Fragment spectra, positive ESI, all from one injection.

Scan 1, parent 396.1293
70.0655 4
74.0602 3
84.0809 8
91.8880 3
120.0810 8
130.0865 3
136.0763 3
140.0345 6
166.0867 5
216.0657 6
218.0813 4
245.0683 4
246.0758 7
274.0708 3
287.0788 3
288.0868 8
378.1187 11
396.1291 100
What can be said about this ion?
Fragment formulas: 378.1187 C18H20NO8+, 288.0868 C15H14NO5+, 84.0809 C5H10N+. C18H22NO9+; most likely C18H21NO9 as [M+H]+. No structure assigned. tR 0.5 min.

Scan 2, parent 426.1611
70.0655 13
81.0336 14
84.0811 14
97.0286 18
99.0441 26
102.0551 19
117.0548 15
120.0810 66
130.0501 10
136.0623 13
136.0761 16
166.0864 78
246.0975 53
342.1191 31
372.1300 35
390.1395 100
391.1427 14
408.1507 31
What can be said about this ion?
Main product ions: 390.1395 C16H24NO10+, 246.0975 C10H16NO6+, 166.0864 C9H12NO2+, 120.0810 C8H10N+. C16H28NO12+; most likely C16H27NO12 as [M+H]+. No structure assigned. tR 0.5 min.

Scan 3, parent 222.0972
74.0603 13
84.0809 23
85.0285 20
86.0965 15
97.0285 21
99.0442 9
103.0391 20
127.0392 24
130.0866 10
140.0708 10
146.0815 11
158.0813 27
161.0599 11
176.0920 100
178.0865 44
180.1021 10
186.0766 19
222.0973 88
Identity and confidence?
Main product ions: 176.0920 C7H14NO4+, 158.0813 C7H12NO3+, 127.0392 C6H7O3+. C8H16NO6+; most likely C8H15NO6 as [M+H]+. No structure assigned. tR 0.3 min.

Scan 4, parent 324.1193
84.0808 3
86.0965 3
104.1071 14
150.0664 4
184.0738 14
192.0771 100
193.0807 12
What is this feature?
Fragment formulas: 192.0771 C9H10N3O2+, 150.0664 C7H8N3O+. Ion C14H18N3O6+; neutral C14H17N3O6, RDBE 8; structure open. tR 0.5 min.

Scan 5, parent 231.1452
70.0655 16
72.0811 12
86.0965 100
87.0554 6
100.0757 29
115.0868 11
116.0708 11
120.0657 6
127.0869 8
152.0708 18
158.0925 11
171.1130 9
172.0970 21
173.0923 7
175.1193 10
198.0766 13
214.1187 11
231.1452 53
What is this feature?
Main product ions: 172.0970 C8H14NO3+, 100.0757 C5H10NO+, 86.0965 C5H12N+. C9H19N4O3+; most likely C9H18N4O3 as [M+H]+. No structure assigned. Likely class: Carboxylic acids and derivatives. tR 0.3 min.
